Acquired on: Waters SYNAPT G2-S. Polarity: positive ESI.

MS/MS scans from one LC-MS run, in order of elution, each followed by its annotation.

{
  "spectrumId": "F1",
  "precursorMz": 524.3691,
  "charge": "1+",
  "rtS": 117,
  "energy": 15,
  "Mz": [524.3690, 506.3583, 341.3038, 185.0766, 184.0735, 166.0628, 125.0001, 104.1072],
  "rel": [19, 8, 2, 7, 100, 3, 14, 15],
  "ann": ["C26H55NO7P+ precursor", "C26H53NO6P+ loss of H2O", "", "", "C5H15NO4P+", "", "C2H6O4P+", "C5H14NO+"]
}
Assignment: Level 3: LPC 18:0 | C26H54NO7P | [M+H]+.

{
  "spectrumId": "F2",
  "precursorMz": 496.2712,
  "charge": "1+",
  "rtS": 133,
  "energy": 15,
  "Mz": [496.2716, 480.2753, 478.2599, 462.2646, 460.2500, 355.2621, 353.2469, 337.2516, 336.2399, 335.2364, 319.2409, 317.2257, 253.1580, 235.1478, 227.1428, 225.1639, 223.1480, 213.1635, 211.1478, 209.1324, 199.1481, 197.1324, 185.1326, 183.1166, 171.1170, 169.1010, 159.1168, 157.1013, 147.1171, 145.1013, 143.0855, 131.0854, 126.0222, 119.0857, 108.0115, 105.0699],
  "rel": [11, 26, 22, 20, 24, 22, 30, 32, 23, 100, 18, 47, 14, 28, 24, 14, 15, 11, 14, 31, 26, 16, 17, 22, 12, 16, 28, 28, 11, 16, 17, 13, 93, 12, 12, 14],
  "ann": ["C26H42NO6S+ precursor", "", "C26H40NO5S+ loss of H2O", "", "C26H38NO4S+ loss of 2 H2O", "C24H35O2+", "C24H33O2+", "C24H33O+", "", "C24H31O+", "C24H31+", "C24H29+", "C18H21O+", "C18H19+", "C16H19O+", "C17H21+", "C17H19+", "C16H21+", "C16H19+", "C16H17+", "C15H19+", "C15H17+", "C14H17+", "C14H15+", "C13H15+", "C13H13+", "C12H15+", "C12H13+", "C11H15+", "C11H13+", "C11H11+", "C10H11+", "C2H8NO3S+", "C9H11+", "C2H6NO2S+", "C8H9+"]
}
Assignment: Composition C26H42NO6S+; not identified further.

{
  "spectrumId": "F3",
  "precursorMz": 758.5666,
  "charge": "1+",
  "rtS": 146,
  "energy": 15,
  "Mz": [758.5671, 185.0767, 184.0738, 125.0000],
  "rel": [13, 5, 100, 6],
  "ann": ["C42H81NO8P+ precursor", "", "C5H15NO4P+", "C2H6O4P+"]
}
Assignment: [M+H]+ of PC 34:2, C42H80NO8P.

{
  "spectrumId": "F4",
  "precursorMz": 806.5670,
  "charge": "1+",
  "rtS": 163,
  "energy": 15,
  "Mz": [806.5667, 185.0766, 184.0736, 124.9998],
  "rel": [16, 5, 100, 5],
  "ann": ["C46H81NO8P+ precursor", "", "C5H15NO4P+", "C2H6O4P+"]
}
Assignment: Likely formula C46H80NO8P ([M+H]+, ion C46H81NO8P+).

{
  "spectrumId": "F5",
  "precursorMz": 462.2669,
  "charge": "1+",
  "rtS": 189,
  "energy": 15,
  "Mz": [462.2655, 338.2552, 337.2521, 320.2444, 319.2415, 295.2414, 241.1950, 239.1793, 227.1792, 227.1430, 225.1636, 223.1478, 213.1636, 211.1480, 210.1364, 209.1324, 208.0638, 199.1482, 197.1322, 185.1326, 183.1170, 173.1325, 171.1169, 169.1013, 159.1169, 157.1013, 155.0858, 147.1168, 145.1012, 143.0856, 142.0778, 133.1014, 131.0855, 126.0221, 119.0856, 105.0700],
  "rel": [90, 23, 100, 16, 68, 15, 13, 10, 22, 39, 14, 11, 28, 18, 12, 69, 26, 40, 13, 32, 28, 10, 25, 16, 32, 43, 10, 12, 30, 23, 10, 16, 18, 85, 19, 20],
  "ann": ["C26H40NO4S+ precursor", "", "C24H33O+", "", "C24H31+", "", "C18H25+", "C18H23+", "C17H23+", "C16H19O+", "C17H21+", "C17H19+", "C16H21+", "C16H19+", "", "C16H17+", "C7H14NO4S+", "C15H19+", "C15H17+", "C14H17+", "C14H15+", "C13H17+", "C13H15+", "", "C12H15+", "C12H13+", "", "C11H15+", "C11H13+", "C11H11+", "", "C10H13+", "C10H11+", "C2H8NO3S+", "C9H11+", "C8H9+"]
}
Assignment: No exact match. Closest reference: Taurodeoxycholic acid, CC(CCC(=O)NCCS(=O)(=O)O)C1CCC2C3CCC4CC(O)CCC4(C)C3CC(O)C12C ([M+H-2H2O]+ 464.2829), shifted by -2.0157 (-H2). (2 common, 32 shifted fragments) Ion formula C26H40NO4S+. Treat the relationship as a lead only.

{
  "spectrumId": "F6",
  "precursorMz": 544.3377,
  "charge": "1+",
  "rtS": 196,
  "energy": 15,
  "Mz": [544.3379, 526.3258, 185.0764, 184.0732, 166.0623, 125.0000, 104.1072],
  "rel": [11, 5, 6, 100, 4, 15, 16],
  "ann": ["C28H51NO7P+ precursor", "", "", "C5H15NO4P+", "C5H13NO3P+", "C2H6O4P+", "C5H14NO+"]
}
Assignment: Level 3: LPC 20:4 | C28H50NO7P | [M+H]+.

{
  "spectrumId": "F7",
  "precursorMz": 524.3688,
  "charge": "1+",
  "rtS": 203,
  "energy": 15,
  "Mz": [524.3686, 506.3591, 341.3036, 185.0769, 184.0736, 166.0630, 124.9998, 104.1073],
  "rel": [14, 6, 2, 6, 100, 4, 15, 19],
  "ann": ["C26H55NO7P+ precursor", "C26H53NO6P+ loss of H2O", "", "", "C5H15NO4P+", "", "C2H6O4P+", "C5H14NO+"]
}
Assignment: lysophosphatidylcholine; LPC 18:0; C26H54NO7P; [M+H]+.

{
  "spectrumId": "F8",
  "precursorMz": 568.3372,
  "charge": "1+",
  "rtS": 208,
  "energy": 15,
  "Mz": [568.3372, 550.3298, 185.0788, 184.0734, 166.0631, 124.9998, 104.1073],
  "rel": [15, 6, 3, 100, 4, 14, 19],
  "ann": ["C30H51NO7P+ precursor", "C30H49NO6P+ loss of H2O", "", "C5H15NO4P+", "C5H13NO3P+", "C2H6O4P+", "C5H14NO+"]
}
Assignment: [M+H]+ of LPC 22:6, C30H50NO7P (rule-based lipid annotation).
